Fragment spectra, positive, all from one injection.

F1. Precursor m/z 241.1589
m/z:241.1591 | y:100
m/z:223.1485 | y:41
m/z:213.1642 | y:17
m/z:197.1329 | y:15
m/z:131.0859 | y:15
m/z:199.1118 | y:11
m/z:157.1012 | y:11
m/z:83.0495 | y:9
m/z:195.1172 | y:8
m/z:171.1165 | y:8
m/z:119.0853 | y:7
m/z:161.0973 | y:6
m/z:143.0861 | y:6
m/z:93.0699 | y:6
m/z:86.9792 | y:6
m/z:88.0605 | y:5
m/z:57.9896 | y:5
Ion formula C17H21O+; adduct and structure open. Elutes at 5.8 min.
Annotated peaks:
  241.1591: C17H21O+ (precursor)
  223.1485: C17H19+ (loss of H2O)
  213.1642: C16H21+ (loss of CO)
  199.1118: C14H15O+ (loss of C3H6)
  197.1329: C15H17+ (loss of C2H4O)
  195.1172: C15H15+ (loss of C2H6O)
  171.1165: C13H15+ (loss of C4H6O)
  157.1012: C12H13+ (loss of C5H8O)
  143.0861: C11H11+ (loss of C6H10O)
  131.0859: C10H11+
  119.0853: C9H11+
  93.0699: C7H9+
  83.0495: C5H7O+

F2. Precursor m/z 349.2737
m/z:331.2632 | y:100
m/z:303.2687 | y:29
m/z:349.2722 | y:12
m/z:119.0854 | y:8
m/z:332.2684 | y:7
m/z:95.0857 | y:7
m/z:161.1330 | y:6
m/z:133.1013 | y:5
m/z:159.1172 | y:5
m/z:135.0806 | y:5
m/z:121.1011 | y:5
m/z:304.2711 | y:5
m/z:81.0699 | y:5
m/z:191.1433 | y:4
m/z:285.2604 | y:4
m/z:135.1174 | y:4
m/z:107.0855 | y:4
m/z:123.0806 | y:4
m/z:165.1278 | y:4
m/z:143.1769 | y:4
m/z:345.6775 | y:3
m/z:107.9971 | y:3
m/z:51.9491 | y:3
Ion formula C22H37O3+; adduct and structure open. Elutes at 5.9 min.
Annotated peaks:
  349.2722: C22H37O3+ (precursor)
  331.2632: C22H35O2+ (loss of H2O)
  303.2687: C21H35O+ (loss of CH2O2)
  191.1433: C13H19O+
  161.1330: C12H17+
  159.1172: C12H15+
  135.0806: C9H11O+
  133.1013: C10H13+
  121.1011: C9H13+
  119.0854: C9H11+
  95.0857: C7H11+
  81.0699: C6H9+

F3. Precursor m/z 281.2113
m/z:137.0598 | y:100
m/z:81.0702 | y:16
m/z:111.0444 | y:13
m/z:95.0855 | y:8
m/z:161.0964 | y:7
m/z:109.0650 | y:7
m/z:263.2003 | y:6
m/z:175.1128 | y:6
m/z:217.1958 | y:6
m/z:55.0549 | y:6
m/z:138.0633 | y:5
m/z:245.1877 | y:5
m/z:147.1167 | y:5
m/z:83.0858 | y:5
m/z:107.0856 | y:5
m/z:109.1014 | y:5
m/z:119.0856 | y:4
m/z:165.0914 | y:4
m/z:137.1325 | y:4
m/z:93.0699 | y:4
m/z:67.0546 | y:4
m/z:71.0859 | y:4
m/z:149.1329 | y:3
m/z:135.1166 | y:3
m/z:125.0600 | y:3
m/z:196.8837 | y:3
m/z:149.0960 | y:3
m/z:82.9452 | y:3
Ion formula C17H29O3+; adduct and structure open. Elutes at 6.0 min.
Annotated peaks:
  263.2003: C17H27O2+ (loss of H2O)
  217.1958: C16H25+ (loss of CH2O2 + H2O)
  165.0914: C10H13O2+
  147.1167: C11H15+
  137.0598: C8H9O2+
  119.0856: C9H11+
  111.0444: C6H7O2+
  109.1014: C8H13+
  109.0650: C7H9O+
  107.0856: C8H11+
  95.0855: C7H11+
  83.0858: C6H11+
  81.0702: C6H9+
  55.0549: C4H7+

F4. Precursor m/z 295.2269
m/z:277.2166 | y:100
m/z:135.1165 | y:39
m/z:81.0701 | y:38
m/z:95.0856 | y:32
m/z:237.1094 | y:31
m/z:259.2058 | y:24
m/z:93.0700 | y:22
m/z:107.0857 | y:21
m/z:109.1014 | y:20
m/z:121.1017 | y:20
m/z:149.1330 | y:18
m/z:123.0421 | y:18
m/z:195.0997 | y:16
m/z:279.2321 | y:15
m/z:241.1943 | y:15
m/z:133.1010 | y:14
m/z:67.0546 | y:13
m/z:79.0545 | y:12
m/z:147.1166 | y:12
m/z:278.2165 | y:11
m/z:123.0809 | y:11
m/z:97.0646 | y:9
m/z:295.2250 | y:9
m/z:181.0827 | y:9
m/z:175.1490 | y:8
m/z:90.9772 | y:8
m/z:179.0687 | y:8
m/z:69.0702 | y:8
Ion formula C18H31O3+; adduct and structure open. Elutes at 6.1 min.
Annotated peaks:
  295.2250: C18H31O3+ (precursor)
  277.2166: C18H29O2+ (loss of H2O)
  259.2058: C18H27O+ (loss of 2 H2O)
  241.1943: C18H25+ (loss of 3 H2O)
  175.1490: C13H19+
  149.1330: C11H17+
  147.1166: C11H15+
  135.1165: C10H15+
  133.1010: C10H13+
  123.0809: C8H11O+
  121.1017: C9H13+
  109.1014: C8H13+
  107.0857: C8H11+
  97.0646: C6H9O+
  95.0856: C7H11+
  93.0700: C7H9+
  81.0701: C6H9+
  79.0545: C6H7+
  69.0702: C5H9+
  67.0546: C5H7+

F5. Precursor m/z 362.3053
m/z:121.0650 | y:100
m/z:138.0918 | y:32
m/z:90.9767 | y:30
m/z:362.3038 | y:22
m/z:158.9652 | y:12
Ion formula C23H40NO2+; adduct and structure open. Likely class: Phenols. Elutes at 7.5 min.
Annotated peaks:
  362.3038: C23H40NO2+ (precursor)
  138.0918: C8H12NO+
  121.0650: C8H9O+

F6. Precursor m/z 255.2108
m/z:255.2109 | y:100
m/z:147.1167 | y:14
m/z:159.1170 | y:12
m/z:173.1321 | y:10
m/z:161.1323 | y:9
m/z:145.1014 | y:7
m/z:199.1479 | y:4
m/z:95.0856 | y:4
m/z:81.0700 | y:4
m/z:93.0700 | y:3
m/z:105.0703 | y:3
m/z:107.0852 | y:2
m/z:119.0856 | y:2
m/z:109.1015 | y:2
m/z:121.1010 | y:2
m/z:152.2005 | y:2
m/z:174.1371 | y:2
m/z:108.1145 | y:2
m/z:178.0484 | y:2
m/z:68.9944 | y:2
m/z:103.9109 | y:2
Ion formula C19H27+; adduct and structure open. Likely class: Steroids and steroid derivatives. Elutes at 8.3 min.
Annotated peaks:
  255.2109: C19H27+ (precursor)
  199.1479: C15H19+ (loss of C4H8)
  173.1321: C13H17+ (loss of C6H10)
  161.1323: C12H17+ (loss of C7H10)
  159.1170: C12H15+ (loss of C7H12)
  147.1167: C11H15+
  145.1014: C11H13+
  121.1010: C9H13+
  119.0856: C9H11+
  109.1015: C8H13+
  107.0852: C8H11+
  105.0703: C8H9+
  95.0856: C7H11+
  93.0700: C7H9+
  81.0700: C6H9+
Candidates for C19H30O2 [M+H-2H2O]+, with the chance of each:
  CC12C=CCC1C1C(O)CC3CC(O)CCC3(C)C1CC2, p=0.10
  not listed, p=0.90

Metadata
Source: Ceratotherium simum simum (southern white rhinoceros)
Mass spectrometer: Q Exactive
Sample: health: healthy; material: feces; method: C18 reverse phase, positive ESI, Q Exactive; extract: methanol-water (1:1); sex: female
Data set: SD Zoo - Rhino fecal samples 2019
Repository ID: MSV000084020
